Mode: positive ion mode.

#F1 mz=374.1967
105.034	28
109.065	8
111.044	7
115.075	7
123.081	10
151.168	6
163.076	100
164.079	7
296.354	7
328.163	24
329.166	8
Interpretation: Ion formula C21H28NO5+; adduct and structure open. Observed at 359 s.
Peaks:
163.076 C10H11O2+
115.075 C6H11O2+
111.044 C6H7O2+
109.065 C7H9O+
105.034 C7H5O+

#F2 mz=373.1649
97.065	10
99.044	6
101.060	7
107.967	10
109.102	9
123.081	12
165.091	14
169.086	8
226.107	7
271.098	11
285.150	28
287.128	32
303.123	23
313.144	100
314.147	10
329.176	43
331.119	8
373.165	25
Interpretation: Tentative composition C21H25O6+. Observed at 338 s.
Peaks:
373.165 C21H25O6+ precursor
331.119 C18H19O6+ (C3H6 lost)
329.176 C20H25O4+ (CO2 lost)
313.144 C19H21O4+ (C2H4O2 lost)
303.123 C17H19O5+ (C4H6O lost)
287.128 C17H19O4+ (C4H6O2 lost)
285.150 C18H21O3+ (C3H4O3 lost)
271.098 C16H15O4+
169.086 C9H13O3+
165.091 C10H13O2+
109.102 C8H13+
101.060 C5H9O2+
99.044 C5H7O2+
97.065 C6H9O+

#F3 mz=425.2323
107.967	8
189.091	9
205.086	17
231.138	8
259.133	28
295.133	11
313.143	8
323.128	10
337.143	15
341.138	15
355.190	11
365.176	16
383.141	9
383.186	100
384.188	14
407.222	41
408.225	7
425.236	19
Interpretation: Tentative composition C26H33O5+. Observed at 330 s.
Peaks:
425.236 C26H33O5+ precursor
407.222 C26H31O4+ (H2O lost)
383.186 C23H27O5+ (C3H6 lost)
365.176 C23H25O4+ (C3H8O lost)
337.143 C21H21O4+ (C5H12O lost)
323.128 C20H19O4+
313.143 C19H21O4+
295.133 C19H19O3+
259.133 C16H19O3+
231.138 C15H19O2+
205.086 C12H13O3+
189.091 C12H13O2+

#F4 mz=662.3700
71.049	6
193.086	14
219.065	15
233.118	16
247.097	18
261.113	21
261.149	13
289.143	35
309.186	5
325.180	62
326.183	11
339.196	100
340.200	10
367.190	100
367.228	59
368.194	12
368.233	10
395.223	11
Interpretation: Not annotated. Observed at 428 s.

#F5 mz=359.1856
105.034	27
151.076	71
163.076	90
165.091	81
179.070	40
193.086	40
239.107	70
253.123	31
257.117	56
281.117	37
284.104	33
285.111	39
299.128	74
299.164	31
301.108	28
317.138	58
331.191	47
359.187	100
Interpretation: Ion formula C21H27O5+; adduct and structure open. Observed at 310 s.
Peaks:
359.187 C21H27O5+ precursor
331.191 C20H27O4+ (CO lost)
301.108 C17H17O5+ (C4H10 lost)
299.164 C19H23O3+ (C2H4O2 lost)
299.128 C18H19O4+ (C3H8O lost)
284.104 C17H16O4+•
281.117 C18H17O3+ (C3H10O2 lost)
257.117 C16H17O3+
253.123 C17H17O2+
239.107 C16H15O2+
193.086 C11H13O3+
179.070 C10H11O3+
165.091 C10H13O2+
163.076 C10H11O2+
151.076 C9H11O2+
105.034 C7H5O+

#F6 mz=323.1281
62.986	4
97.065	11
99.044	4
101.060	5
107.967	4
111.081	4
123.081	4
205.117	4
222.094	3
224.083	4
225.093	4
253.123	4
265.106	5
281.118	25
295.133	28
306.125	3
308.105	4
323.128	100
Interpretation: Ion formula C20H19O4+; adduct and structure open. Observed at 374 s.
Peaks:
323.128 C20H19O4+ precursor
308.105 C19H16O4+•
306.125 C20H18O3+•
295.133 C19H19O3+ (CO lost)
281.118 C18H17O3+ (C2H2O lost)
253.123 C17H17O2+ (C3H2O2 lost)
111.081 C7H11O+
101.060 C5H9O2+
99.044 C5H7O2+
97.065 C6H9O+

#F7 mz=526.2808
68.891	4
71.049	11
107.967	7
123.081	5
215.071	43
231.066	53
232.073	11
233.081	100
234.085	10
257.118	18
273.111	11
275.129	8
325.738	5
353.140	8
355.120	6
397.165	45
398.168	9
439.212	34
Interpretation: Ion formula C30H40NO7+; adduct and structure open. Another ion of the same compound would help confirm this. Observed at 337 s.
Peaks:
439.212 C26H31O6+ (C4H9NO lost)
397.165 C23H25O6+
355.120 C20H19O6+
353.140 C21H21O5+
275.129 C16H19O4+
257.118 C16H17O3+
233.081 C13H13O4+
232.073 C13H12O4+•
231.066 C13H11O4+
215.071 C13H11O3+
71.049 C4H7O+

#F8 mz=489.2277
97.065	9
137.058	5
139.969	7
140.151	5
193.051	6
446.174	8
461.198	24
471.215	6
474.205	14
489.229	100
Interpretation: Precursor ion composition C30H33O6+; no structure assigned. Observed at 456 s.
Peaks:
489.229 C30H33O6+ precursor
474.205 C29H30O6+•
461.198 C28H29O6+ (C2H4 lost)
446.174 C27H26O6+•
193.051 C10H9O4+
97.065 C6H9O+

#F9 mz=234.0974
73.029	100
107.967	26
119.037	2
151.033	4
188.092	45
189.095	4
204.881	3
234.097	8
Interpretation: Ion formula C9H16NO6+; adduct and structure open. Likely class: Carboxylic acids and derivatives. Observed at 502 s.
Peaks:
234.097 C9H16NO6+ precursor
188.092 C8H14NO4+ (CH2O2 lost)
73.029 C3H5O2+
Structure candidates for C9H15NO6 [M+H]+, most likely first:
2-[bis(2-formyloxyethyl)amino]ethyl formate, O=COCCN(CCOC=O)CCOC=O: 37%
3-[bis(2-formyloxyethyl)amino]propanoic acid, O=COCCN(CCOC=O)CCC(=O)O: 5%
3-[bis(2-carboxyethyl)amino]propanoic acid, O=C(O)CCN(CCC(=O)O)CCC(=O)O: 4%
something else: 54%

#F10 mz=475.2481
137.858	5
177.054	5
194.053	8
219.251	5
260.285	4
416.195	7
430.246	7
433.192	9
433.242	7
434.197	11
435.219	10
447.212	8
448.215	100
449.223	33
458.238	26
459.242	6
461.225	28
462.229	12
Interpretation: Unknown. Observed at 439 s.

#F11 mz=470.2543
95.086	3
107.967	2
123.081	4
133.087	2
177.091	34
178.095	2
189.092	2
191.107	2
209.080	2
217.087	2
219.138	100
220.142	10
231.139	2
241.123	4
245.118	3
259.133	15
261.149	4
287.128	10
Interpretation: C27H36NO6+; most likely C27H32O6 as [M+NH4]+. No structure assigned. Observed at 425 s.
Peaks:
287.128 C17H19O4+
261.149 C16H21O3+
259.133 C16H19O3+
241.123 C16H17O2+
219.138 C14H19O2+
177.091 C11H13O2+

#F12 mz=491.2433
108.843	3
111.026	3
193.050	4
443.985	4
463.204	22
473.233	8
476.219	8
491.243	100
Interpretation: Unassigned. Observed at 419 s.

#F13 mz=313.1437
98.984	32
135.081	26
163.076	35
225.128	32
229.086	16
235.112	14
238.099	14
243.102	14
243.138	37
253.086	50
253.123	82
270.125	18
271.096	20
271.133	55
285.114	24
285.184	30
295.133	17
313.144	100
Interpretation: Ion formula C19H21O4+; adduct and structure open. Observed at 339 s.
Peaks:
313.144 C19H21O4+ precursor
295.133 C19H19O3+ (H2O lost)
285.114 C17H17O4+ (C2H4 lost)
271.133 C17H19O3+ (C2H2O lost)
271.096 C16H15O4+ (C3H6 lost)
270.125 C17H18O3+•
253.123 C17H17O2+ (C2H4O2 lost)
253.086 C16H13O3+ (C3H8O lost)
243.138 C16H19O2+ (C3H2O2 lost)
243.102 C15H15O3+ (C4H6O lost)
238.099 C16H14O2+•
235.112 C17H15O+ (C2H6O3 lost)
229.086 C14H13O3+ (C5H8O lost)
225.128 C16H17O+ (C3H4O3 lost)
163.076 C10H11O2+
135.081 C9H11O+

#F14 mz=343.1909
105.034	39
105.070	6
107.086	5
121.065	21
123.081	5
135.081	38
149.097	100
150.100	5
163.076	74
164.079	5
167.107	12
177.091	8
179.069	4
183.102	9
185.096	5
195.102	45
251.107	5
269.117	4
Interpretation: C21H27O4+; most likely C21H26O4 as [M+H]+. No structure assigned. Observed at 395 s.
Peaks:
269.117 C17H17O3+ (C4H10O lost)
195.102 C11H15O3+
185.096 C13H13O+
183.102 C10H15O3+
177.091 C11H13O2+
167.107 C10H15O2+
163.076 C10H11O2+
149.097 C10H13O+
135.081 C9H11O+
121.065 C8H9O+
107.086 C8H11+
105.070 C8H9+
105.034 C7H5O+
Structure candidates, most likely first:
Cinerin ii, CC=CCC1=C(C)C(OC(=O)C2C(C=C(C)C(=O)OC)C2(C)C)CC1=O as [M+H-H2O]+: 15%
Trichoether B, CC=CC=CC=C(C=O)C(OCc1c(O)cccc1CCC)C(C)=O as [M+H]+: 7%
something else: 78%

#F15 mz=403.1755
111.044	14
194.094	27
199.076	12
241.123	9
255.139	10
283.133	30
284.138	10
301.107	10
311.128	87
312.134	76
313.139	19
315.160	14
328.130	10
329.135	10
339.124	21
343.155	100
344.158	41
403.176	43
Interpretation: C22H27O7+; most likely C22H26O7 as [M+H]+. No structure assigned. Observed at 356 s.
Peaks:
403.176 C22H27O7+ precursor
343.155 C20H23O5+ (C2H4O2 lost)
339.124 C20H19O5+ (C2H8O2 lost)
315.160 C19H23O4+ (C3H4O3 lost)
311.128 C19H19O4+ (C3H8O3 lost)
301.107 C17H17O5+
283.133 C18H19O3+
255.139 C17H19O2+
241.123 C16H17O2+
199.076 C13H11O2+
194.094 C11H14O3+•
111.044 C6H7O2+

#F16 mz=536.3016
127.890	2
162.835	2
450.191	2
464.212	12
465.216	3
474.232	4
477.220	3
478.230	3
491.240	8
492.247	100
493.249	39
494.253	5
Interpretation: No confident match or formula. Observed at 417 s.

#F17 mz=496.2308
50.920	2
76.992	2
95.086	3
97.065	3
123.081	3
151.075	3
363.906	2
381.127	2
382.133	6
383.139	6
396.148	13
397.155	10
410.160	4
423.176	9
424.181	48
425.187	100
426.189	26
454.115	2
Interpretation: Unknown. Observed at 389 s.

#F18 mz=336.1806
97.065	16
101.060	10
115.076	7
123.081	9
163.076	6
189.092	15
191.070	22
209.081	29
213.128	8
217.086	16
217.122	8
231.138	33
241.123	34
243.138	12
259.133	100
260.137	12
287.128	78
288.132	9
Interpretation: C18H26NO5+; most likely C18H22O5 as [M+NH4]+. No structure assigned. Observed at 334 s.
Peaks:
287.128 C17H19O4+ (CH7NO lost)
259.133 C16H19O3+ (C2H7NO2 lost)
243.138 C16H19O2+ (C2H7NO3 lost)
241.123 C16H17O2+ (C2H9NO3 lost)
231.138 C15H19O2+
217.122 C14H17O2+
217.086 C13H13O3+
213.128 C15H17O+
209.081 C11H13O4+
191.070 C11H11O3+
189.092 C12H13O2+
163.076 C10H11O2+
115.076 C6H11O2+
101.060 C5H9O2+
97.065 C6H9O+

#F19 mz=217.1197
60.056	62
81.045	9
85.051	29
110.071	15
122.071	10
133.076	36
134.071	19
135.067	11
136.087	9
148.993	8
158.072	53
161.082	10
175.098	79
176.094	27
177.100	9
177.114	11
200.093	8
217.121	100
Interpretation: Ion formula C10H13N6+; adduct and structure open. Observed at 591 s.
Peaks:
217.121 C10H13N6+ precursor
200.093 C10H10N5+ (NH3 lost)
176.094 C8H10N5+ (C2H3N lost)
175.098 C9H11N4+ (CH2N2 lost)
161.082 C8H9N4+ (C2H4N2 lost)
158.072 C9H8N3+ (CH5N3 lost)
136.087 C7H10N3+ (C3H3N3 lost)
135.067 C6H7N4+ (C4H6N2 lost)
134.071 C7H8N3+ (C3H5N3 lost)
133.076 C8H9N2+ (C2H4N4 lost)
122.071 C6H8N3+ (C4H5N3 lost)
110.071 C5H8N3+
81.045 C4H5N2+

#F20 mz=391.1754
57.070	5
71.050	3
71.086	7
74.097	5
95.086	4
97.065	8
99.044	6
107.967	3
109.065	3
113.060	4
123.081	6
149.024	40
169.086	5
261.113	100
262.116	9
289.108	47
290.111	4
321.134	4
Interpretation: C21H27O7+; most likely C21H26O7 as [M+H]+. No structure assigned. Observed at 307 s.
Peaks:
321.134 C17H21O6+ (C4H6O lost)
289.108 C16H17O5+
261.113 C15H17O4+
169.086 C9H13O3+
149.024 C8H5O3+
113.060 C6H9O2+
99.044 C5H7O2+
97.065 C6H9O+
71.086 C5H11+
57.070 C4H9+

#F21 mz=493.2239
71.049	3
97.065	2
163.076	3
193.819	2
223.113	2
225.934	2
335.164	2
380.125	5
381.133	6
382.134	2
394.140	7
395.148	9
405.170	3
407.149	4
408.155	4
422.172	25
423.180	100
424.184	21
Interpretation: Unknown. Observed at 406 s.

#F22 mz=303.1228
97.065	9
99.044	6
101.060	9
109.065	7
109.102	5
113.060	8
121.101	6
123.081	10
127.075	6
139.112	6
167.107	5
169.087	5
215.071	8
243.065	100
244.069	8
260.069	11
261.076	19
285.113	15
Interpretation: Ion formula C17H19O5+; adduct and structure open. Observed at 301 s.
Peaks:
285.113 C17H17O4+ (H2O lost)
261.076 C14H13O5+ (C3H6 lost)
260.069 C14H12O5+•
243.065 C14H11O4+ (C3H8O lost)
215.071 C13H11O3+ (C4H8O2 lost)
169.087 C9H13O3+
167.107 C10H15O2+
139.112 C9H15O+
127.075 C7H11O2+
121.101 C9H13+
113.060 C6H9O2+
109.102 C8H13+
109.065 C7H9O+
101.060 C5H9O2+
99.044 C5H7O2+
97.065 C6H9O+

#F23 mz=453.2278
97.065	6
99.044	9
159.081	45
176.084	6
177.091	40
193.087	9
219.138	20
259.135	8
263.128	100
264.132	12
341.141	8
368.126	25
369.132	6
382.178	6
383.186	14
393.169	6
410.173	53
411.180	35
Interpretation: Tentative composition C27H33O6+. Another ion of the same compound would help confirm this. Observed at 380 s.
Peaks:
411.180 C24H27O6+ (C3H6 lost)
410.173 C24H26O6+•
393.169 C24H25O5+ (C3H8O lost)
383.186 C23H27O5+ (C4H6O lost)
368.126 C21H20O6+•
263.128 C15H19O4+
219.138 C14H19O2+
193.087 C11H13O3+
177.091 C11H13O2+
159.081 C11H11O+
99.044 C5H7O2+
97.065 C6H9O+

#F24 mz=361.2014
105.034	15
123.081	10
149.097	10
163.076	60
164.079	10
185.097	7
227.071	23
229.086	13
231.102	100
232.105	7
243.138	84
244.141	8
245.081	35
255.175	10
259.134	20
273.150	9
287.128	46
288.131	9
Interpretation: C21H29O5+; most likely C21H28O5 as [M+H]+. No structure assigned. Observed at 389 s.
Peaks:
287.128 C17H19O4+ (C4H10O lost)
273.150 C17H21O3+ (C4H8O2 lost)
259.134 C16H19O3+
255.175 C18H23O+
245.081 C14H13O4+
243.138 C16H19O2+
231.102 C14H15O3+
229.086 C14H13O3+
185.097 C13H13O+
163.076 C10H11O2+
149.097 C10H13O+
105.034 C7H5O+

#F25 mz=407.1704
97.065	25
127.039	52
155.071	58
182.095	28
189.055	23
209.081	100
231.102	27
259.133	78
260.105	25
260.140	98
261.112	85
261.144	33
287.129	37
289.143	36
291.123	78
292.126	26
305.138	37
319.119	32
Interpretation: Ion formula C21H27O8+; adduct and structure open. Observed at 309 s.
Peaks:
319.119 C17H19O6+ (C4H8O2 lost)
291.123 C16H19O5+
289.143 C17H21O4+
287.129 C17H19O4+
261.112 C15H17O4+
260.105 C15H16O4+•
259.133 C16H19O3+
231.102 C14H15O3+
209.081 C11H13O4+
189.055 C11H9O3+
182.095 C10H14O3+•
155.071 C8H11O3+
127.039 C6H7O3+
97.065 C6H9O+

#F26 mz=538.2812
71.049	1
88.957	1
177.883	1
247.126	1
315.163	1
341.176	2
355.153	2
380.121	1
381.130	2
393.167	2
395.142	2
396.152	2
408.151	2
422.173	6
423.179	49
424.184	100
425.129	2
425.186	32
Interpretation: No confident match or formula. Observed at 387 s.

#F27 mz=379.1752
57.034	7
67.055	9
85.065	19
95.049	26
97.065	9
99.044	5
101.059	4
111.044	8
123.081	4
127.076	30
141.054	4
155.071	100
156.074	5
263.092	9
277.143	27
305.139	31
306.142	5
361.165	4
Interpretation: C20H27O7+; most likely C20H26O7 as [M+H]+. No structure assigned. Observed at 301 s.
Peaks:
361.165 C20H25O6+ (H2O lost)
305.139 C17H21O5+ (C3H6O2 lost)
277.143 C16H21O4+
263.092 C14H15O5+
155.071 C8H11O3+
127.076 C7H11O2+
111.044 C6H7O2+
99.044 C5H7O2+
97.065 C6H9O+
95.049 C6H7O+
85.065 C5H9O+
67.055 C5H7+
57.034 C3H5O+

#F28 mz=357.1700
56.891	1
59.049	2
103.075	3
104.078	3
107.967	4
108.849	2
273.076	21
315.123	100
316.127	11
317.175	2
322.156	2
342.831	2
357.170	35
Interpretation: Tentative composition C21H25O5+. Observed at 314 s.
Peaks:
357.170 C21H25O5+ precursor
315.123 C18H19O5+ (C3H6 lost)
273.076 C15H13O5+ (C6H12 lost)

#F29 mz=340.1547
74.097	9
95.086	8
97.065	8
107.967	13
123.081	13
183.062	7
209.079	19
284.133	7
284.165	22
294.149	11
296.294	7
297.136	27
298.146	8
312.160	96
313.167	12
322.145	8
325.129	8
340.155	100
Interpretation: Ion formula C20H22NO4+; adduct and structure open. Observed at 339 s.
Peaks:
340.155 C20H22NO4+ precursor
322.145 C20H20NO3+ (H2O lost)
312.160 C19H22NO3+ (CO lost)
297.136 C18H19NO3+•
294.149 C19H20NO2+ (CH2O2 lost)
284.165 C18H22NO2+ (C2O2 lost)
97.065 C6H9O+
95.086 C7H11+
74.097 C4H12N+

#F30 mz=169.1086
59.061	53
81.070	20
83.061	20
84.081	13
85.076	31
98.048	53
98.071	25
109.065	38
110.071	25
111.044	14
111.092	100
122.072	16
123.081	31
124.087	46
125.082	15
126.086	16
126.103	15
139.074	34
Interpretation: Ion formula C7H13N4O+; adduct and structure open. Observed at 500 s.
Peaks:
139.074 C6H9N3O+•
126.103 C6H12N3+ (HNCO lost)
125.082 C5H9N4+ (C2H4O lost)
124.087 C6H10N3+ (CH3NO lost)
122.072 C6H8N3+ (CH5NO lost)
111.092 C6H11N2+ (CH2N2O lost)
110.071 C5H8N3+ (C2H5NO lost)
98.071 C4H8N3+ (C3H5NO lost)
85.076 C4H9N2+ (C3H4N2O lost)
84.081 C5H10N+ (C2H3N3O lost)
83.061 C4H7N2+ (C3H6N2O lost)
59.061 C2H7N2+

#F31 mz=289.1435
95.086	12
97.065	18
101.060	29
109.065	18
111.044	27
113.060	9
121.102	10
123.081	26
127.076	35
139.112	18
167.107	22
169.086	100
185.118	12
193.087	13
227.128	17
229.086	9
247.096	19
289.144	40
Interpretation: Ion formula C17H21O4+; adduct and structure open. Observed at 303 s.
Peaks:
289.144 C17H21O4+ precursor
247.096 C14H15O4+ (C3H6 lost)
229.086 C14H13O3+ (C3H8O lost)
193.087 C11H13O3+ (C6H8O lost)
185.118 C10H17O3+
169.086 C9H13O3+
167.107 C10H15O2+
139.112 C9H15O+
127.076 C7H11O2+
121.102 C9H13+
113.060 C6H9O2+
111.044 C6H7O2+
109.065 C7H9O+
101.060 C5H9O2+
97.065 C6H9O+
95.086 C7H11+

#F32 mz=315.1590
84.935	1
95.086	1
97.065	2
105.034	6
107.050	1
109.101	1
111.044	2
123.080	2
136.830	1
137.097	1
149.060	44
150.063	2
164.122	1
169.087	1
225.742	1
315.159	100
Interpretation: Tentative composition C19H23O4+. Observed at 421 s.
Peaks:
315.159 C19H23O4+ precursor
149.060 C9H9O2+
105.034 C7H5O+

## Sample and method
Organism or sample type: Homo sapiens
Acquired on: Q Exactive
Method: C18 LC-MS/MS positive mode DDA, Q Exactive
Material: tooth crown (enamel and dentin)
Treatment: peroxymonosulfate bleaching
Study: phase 3 300 human teeth samples
